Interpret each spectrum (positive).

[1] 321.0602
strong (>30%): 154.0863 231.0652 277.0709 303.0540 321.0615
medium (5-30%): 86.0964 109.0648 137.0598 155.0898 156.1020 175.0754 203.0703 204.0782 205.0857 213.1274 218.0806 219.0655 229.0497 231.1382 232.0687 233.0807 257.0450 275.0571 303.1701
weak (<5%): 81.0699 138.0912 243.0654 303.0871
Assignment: Ion C15H13O8+, likely [M+H]+ of C15H12O8; structure open. RT 5.1 min.
Annotated peaks: 109.0648 C7H9O+ | 137.0598 C8H9O2+ | 175.0754 C11H11O2+ | 203.0703 C12H11O3+ | 205.0857 C12H13O3+ | 219.0655 C12H11O4+ | 229.0497 C13H9O4+ | 231.0652 C13H11O4+ | 233.0807 C13H13O4+ | 243.0654 C14H11O4+ | 257.0450 C14H9O5+ | 277.0709 C14H13O6+ | 321.0615 precursor

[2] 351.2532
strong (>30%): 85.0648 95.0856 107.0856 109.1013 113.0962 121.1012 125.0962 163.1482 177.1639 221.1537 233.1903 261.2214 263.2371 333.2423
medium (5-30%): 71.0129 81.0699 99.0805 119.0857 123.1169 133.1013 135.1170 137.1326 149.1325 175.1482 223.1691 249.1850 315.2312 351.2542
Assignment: Ion formula C21H35O4+; adduct and structure open. RT 5.0 min.
Annotated peaks: 71.0129 C3H3O2+ | 81.0699 C6H9+ | 85.0648 C5H9O+ | 95.0856 C7H11+ | 99.0805 C6H11O+ | 107.0856 C8H11+ | 109.1013 C8H13+ | 113.0962 C7H13O+ | 119.0857 C9H11+ | 121.1012 C9H13+ | 123.1169 C9H15+ | 125.0962 C8H13O+ | 133.1013 C10H13+ | 135.1170 C10H15+ | 137.1326 C10H17+ | 149.1325 C11H17+ | 163.1482 C12H19+ | 175.1482 C13H19+ | 177.1639 C13H21+ | 221.1537 C14H21O2+ | 223.1691 C14H23O2+ | 233.1903 C16H25O+ | 249.1850 C16H25O2+ | 261.2214 C18H29O+ | 263.2371 C18H31O+ | 315.2312 C21H31O2+ | 333.2423 C21H33O3+ | 351.2542 precursor

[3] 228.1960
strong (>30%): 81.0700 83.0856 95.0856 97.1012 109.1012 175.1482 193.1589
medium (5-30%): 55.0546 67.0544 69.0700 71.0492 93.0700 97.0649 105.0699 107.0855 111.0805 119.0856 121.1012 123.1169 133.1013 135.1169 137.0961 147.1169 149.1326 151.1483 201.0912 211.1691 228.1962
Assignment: Ion formula C13H26NO2+; adduct and structure open. Class: Fatty Acyls. RT 4.9 min.
Annotated peaks: 55.0546 C4H7+ | 67.0544 C5H7+ | 69.0700 C5H9+ | 71.0492 C4H7O+ | 81.0700 C6H9+ | 83.0856 C6H11+ | 93.0700 C7H9+ | 95.0856 C7H11+ | 97.0649 C6H9O+ | 97.1012 C7H13+ | 105.0699 C8H9+ | 107.0855 C8H11+ | 109.1012 C8H13+ | 111.0805 C7H11O+ | 119.0856 C9H11+ | 121.1012 C9H13+ | 123.1169 C9H15+ | 133.1013 C10H13+ | 135.1169 C10H15+ | 147.1169 C11H15+ | 149.1326 C11H17+ | 151.1483 C11H19+ | 175.1482 C13H19+ | 193.1589 C13H21O+ | 211.1691 C13H23O2+ | 228.1962 precursor

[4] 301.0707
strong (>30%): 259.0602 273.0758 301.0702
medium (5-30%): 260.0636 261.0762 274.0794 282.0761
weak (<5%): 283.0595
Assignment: Ion formula C16H13O6+; adduct and structure open. RT 5.0 min.
Annotated peaks: 259.0602 C14H11O5+ | 273.0758 C15H13O5+ | 301.0702 precursor

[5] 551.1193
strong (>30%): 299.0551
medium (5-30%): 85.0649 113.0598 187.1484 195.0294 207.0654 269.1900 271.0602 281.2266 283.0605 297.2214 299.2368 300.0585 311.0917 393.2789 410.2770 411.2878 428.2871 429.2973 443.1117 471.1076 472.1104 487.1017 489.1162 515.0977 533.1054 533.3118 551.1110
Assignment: Ion C28H23O12+, likely [M+H]+ of C28H22O12; structure open. RT 4.9 min.
Annotated peaks: 85.0649 C5H9O+ | 113.0598 C6H9O2+ | 195.0294 C9H7O5+ | 207.0654 C11H11O4+ | 271.0602 C15H11O5+ | 283.0605 C16H11O5+ | 299.0551 C16H11O6+ | 311.0917 C18H15O5+ | 443.1117 C26H19O7+ | 471.1076 C27H19O8+ | 487.1017 C27H19O9+ | 515.0977 C28H19O10+

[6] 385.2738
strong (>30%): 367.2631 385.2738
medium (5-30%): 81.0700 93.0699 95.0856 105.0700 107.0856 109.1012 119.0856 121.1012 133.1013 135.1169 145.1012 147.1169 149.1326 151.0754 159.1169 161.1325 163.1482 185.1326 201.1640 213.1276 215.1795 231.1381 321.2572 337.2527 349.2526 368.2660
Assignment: Ion formula C25H37O3+; adduct and structure open. RT 4.9 min.
Annotated peaks: 81.0700 C6H9+ | 93.0699 C7H9+ | 95.0856 C7H11+ | 105.0700 C8H9+ | 107.0856 C8H11+ | 109.1012 C8H13+ | 119.0856 C9H11+ | 121.1012 C9H13+ | 133.1013 C10H13+ | 135.1169 C10H15+ | 145.1012 C11H13+ | 147.1169 C11H15+ | 149.1326 C11H17+ | 151.0754 C9H11O2+ | 159.1169 C12H15+ | 161.1325 C12H17+ | 163.1482 C12H19+ | 185.1326 C14H17+ | 201.1640 C15H21+ | 213.1276 C15H17O+ | 215.1795 C16H23+ | 231.1381 C15H19O2+ | 321.2572 C24H33+ | 337.2527 C24H33O+ | 349.2526 C25H33O+ | 367.2631 C25H35O2+ | 385.2738 precursor

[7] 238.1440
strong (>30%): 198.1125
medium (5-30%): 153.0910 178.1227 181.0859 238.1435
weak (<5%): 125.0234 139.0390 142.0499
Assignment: Ion formula C13H20NO3+; adduct and structure open. RT 4.9 min.
Annotated peaks: 153.0910 C9H13O2+ | 178.1227 C11H16NO+ | 181.0859 C10H13O3+ | 198.1125 C10H16NO3+ | 238.1435 precursor

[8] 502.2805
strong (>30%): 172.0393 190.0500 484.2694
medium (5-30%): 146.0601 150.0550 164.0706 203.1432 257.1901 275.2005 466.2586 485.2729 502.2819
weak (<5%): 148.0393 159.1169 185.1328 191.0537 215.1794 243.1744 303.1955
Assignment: Ion formula C28H40NO7+; adduct and structure open. RT 4.9 min.
Annotated peaks: 146.0601 C9H8NO+ | 150.0550 C8H8NO2+ | 164.0706 C9H10NO2+ | 172.0393 C10H6NO2+ | 190.0500 C10H8NO3+ | 203.1432 C14H19O+ | 215.1794 C16H23+ | 257.1901 C18H25O+ | 275.2005 C18H27O2+ | 303.1955 C19H27O3+ | 466.2586 C28H36NO5+ | 484.2694 C28H38NO6+ | 502.2819 precursor

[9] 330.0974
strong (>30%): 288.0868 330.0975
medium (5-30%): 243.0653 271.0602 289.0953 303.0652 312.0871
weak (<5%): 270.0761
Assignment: Ion C17H16NO6+, likely [M+H]+ of C17H15NO6; structure open. RT 5.0 min.
Annotated peaks: 243.0653 C14H11O4+ | 271.0602 C15H11O5+ | 288.0868 C15H14NO5+ | 312.0871 C17H14NO5+ | 330.0975 precursor

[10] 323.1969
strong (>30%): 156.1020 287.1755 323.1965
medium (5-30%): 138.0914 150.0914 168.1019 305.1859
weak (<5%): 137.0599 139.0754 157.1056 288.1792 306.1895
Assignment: Ion formula probably C17H27N2O4+. RT 5.0 min.
Annotated peaks: 138.0914 C8H12NO+ | 150.0914 C9H12NO+ | 156.1020 C8H14NO2+ | 168.1019 C9H14NO2+ | 287.1755 C17H23N2O2+ | 305.1859 C17H25N2O3+ | 323.1965 precursor

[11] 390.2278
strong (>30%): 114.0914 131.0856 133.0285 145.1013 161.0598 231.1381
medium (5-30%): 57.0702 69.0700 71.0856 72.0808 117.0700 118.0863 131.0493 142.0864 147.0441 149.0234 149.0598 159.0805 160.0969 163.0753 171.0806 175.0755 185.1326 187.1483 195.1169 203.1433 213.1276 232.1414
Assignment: Ion formula C22H32NO5+; adduct and structure open. Class: Naphthofurans. RT 5.0 min.
Annotated peaks: 57.0702 C4H9+ | 69.0700 C5H9+ | 71.0856 C5H11+ | 72.0808 C4H10N+ | 114.0914 C6H12NO+ | 117.0700 C9H9+ | 118.0863 C5H12NO2+ | 131.0493 C9H7O+ | 131.0856 C10H11+ | 133.0285 C8H5O2+ | 142.0864 C7H12NO2+ | 145.1013 C11H13+ | 147.0441 C9H7O2+ | 149.0234 C8H5O3+ | 149.0598 C9H9O2+ | 159.0805 C11H11O+ | 160.0969 C7H14NO3+ | 161.0598 C10H9O2+ | 163.0753 C10H11O2+ | 171.0806 C12H11O+ | 175.0755 C11H11O2+ | 185.1326 C14H17+ | 187.1483 C14H19+ | 195.1169 C15H15+ | 203.1433 C14H19O+ | 213.1276 C15H17O+ | 231.1381 C15H19O2+

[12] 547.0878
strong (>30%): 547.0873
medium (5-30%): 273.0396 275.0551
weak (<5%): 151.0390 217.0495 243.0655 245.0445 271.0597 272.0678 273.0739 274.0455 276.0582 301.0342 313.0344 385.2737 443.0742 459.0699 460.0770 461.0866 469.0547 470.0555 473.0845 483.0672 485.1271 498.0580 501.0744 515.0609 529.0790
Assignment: Ion C28H19O12+, likely [M+H]+ of C28H18O12; structure open. RT 5.0 min.
Annotated peaks: 151.0390 C8H7O3+ | 217.0495 C12H9O4+ | 243.0655 C14H11O4+ | 245.0445 C13H9O5+ | 271.0597 C15H11O5+ | 273.0396 C14H9O6+ | 275.0551 C14H11O6+ | 301.0342 C15H9O7+ | 313.0344 C16H9O7+ | 459.0699 C25H15O9+ | 461.0866 C25H17O9+ | 498.0580 C27H14O10+• | 515.0609 C27H15O11+ | 547.0873 precursor

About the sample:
Organism: Alternaria
Acquired on: Q Exactive
Sample: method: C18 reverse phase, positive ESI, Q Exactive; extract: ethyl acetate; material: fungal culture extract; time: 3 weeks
Dataset: Chemical and Genetic Fungal Diversity
MassIVE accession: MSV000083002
